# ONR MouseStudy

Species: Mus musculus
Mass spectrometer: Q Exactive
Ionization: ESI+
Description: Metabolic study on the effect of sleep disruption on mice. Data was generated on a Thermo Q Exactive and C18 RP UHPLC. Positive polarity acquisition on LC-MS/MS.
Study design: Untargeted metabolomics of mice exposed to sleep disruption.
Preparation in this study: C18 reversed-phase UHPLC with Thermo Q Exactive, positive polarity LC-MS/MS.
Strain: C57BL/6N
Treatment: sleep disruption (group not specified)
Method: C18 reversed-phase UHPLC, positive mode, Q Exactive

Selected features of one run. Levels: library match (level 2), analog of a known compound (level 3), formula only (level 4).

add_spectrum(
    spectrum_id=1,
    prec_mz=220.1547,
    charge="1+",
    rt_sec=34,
    data=[(60.0449, 73, "C2H6NO+"), (72.0447, 28), (74.0603, 31), (84.0809, 40), (86.0965, 65, "C5H12N+"), (88.1121, 26), (90.0550, 106, "C3H8NO2+"), (95.0604, 29), (111.0442, 27), (132.1019, 61, "C6H14NO2+"), (142.1228, 30), (146.0812, 312, "C6H12NO3+"), (158.0602, 31), (173.1285, 44), (175.0866, 95), (176.1183, 38), (184.1331, 40, "C10H18NO2+"), (202.1063, 26), (202.1438, 1000, "C10H20NO3+"), (203.0815, 31), (203.1473, 128), (220.1543, 132, "precursor")]
)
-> Ion C10H22NO4+, likely [M+H]+ of C10H21NO4; structure open. Confidence 0.93.

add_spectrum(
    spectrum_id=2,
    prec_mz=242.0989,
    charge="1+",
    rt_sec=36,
    data=[(70.0655, 27, "C4H8N+"), (72.0811, 12, "C4H10N+"), (83.0606, 12), (84.0445, 15, "C4H6NO+"), (84.0809, 52, "C5H10N+"), (86.0965, 34, "C5H12N+"), (112.0369, 102, "C3H7NNaO2+"), (114.0664, 13), (123.0441, 12, "C7H7O2+"), (126.0550, 16, "C6H8NO2+"), (130.0866, 12, "C6H12NO2+"), (141.1021, 15), (153.0524, 93, "C6H10NaO3+"), (164.0818, 18), (197.1283, 26), (210.0873, 66), (214.1187, 22), (224.0898, 106, "C9H15NNaO4+"), (225.0936, 13), (225.1257, 16), (225.1599, 30), (242.0995, 1000, "precursor")]
)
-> Ion C9H17NNaO5+, likely [M+Na]+ of C9H17NO5; structure open. Confidence 0.99.
Ranked candidates for C9H17NO5 [M+Na]+: pantothenic acid, CC(C)(CO)C(O)C(=O)NCCC(=O)O 28% | other 72%

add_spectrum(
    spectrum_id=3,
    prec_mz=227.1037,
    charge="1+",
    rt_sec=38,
    data=[(70.0655, 796, "C4H8N+"), (84.0446, 597, "C4H6NO+"), (84.0809, 313, "C5H10N+"), (101.0597, 99), (108.0445, 122), (116.0706, 1000, "C5H10NO2+"), (126.0550, 330), (128.0708, 108, "C6H10NO2+"), (136.0756, 125), (149.0963, 104), (163.0858, 100), (164.0704, 141), (166.0860, 116), (181.0973, 500, "C9H13N2O2+"), (191.0819, 109), (192.0658, 164), (192.1137, 113), (208.0976, 125), (209.0922, 631, "C10H13N2O3+"), (210.0768, 129), (210.1268, 134), (227.1045, 534, "precursor")]
)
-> C10H14N2O4, [M+H]+: PyroGlu-Pro or an isomer (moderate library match). O=C1CCC(C(=O)N2CCCC2C(=O)O)N1 The spectrum does not separate it from carbidopa (CC(Cc1ccc(O)c(O)c1)(NN)C(=O)O). Compound class: Organic acids and derivatives / Carboxylic acids and derivatives.

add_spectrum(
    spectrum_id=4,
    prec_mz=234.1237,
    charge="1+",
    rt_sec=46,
    data=[(70.0655, 145, "C4H8N+"), (72.0808, 78, "C4H10N+"), (74.0603, 294, "C3H8NO+"), (84.0809, 248, "C5H10N+"), (84.9593, 72), (86.0965, 361, "C5H12N+"), (107.0486, 76, "C7H7O+"), (117.0700, 120, "C9H9+"), (125.0226, 74), (131.0481, 73), (131.0599, 85, "C8H7N2+"), (133.0647, 444, "C9H9O+"), (145.0648, 500, "C10H9O+"), (161.0597, 433, "C10H9O2+"), (163.0745, 107, "C10H11O2+"), (188.0935, 246, "C11H12N2O+•"), (189.0543, 312), (199.0376, 88), (216.1587, 110), (217.0475, 90), (217.0972, 850, "C12H13N2O2+"), (234.1219, 1000, "precursor")]
)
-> The ion is C12H16N3O2+. Confidence 0.98.

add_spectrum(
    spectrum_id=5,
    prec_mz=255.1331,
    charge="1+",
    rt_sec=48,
    data=[(70.0655, 652, "C4H8N+"), (72.0811, 125, "C4H10N+"), (84.0446, 114, "C4H6NO+"), (84.0809, 623, "C5H10N+"), (112.0392, 149, "C5H6NO2+"), (112.0506, 488), (120.0808, 99, "C8H10N+"), (127.0391, 327, "C6H7O3+"), (130.0500, 125, "C5H8NO3+"), (130.0866, 111, "C6H12NO2+"), (140.0343, 610, "C6H6NO3+"), (148.1120, 376, "C10H14N+"), (149.1160, 144), (175.1230, 442, "C11H15N2+"), (209.0923, 198, "C10H13N2O3+"), (210.0762, 99, "C10H12NO4+"), (213.9231, 111), (219.1139, 123, "C12H15N2O2+"), (232.9282, 175), (237.1231, 153, "C12H17N2O3+"), (250.9394, 117), (255.1344, 1000, "precursor")]
)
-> Best ion formula, uncertain: C12H19N2O4+. This ion alone may not settle the call. Confidence 0.86.
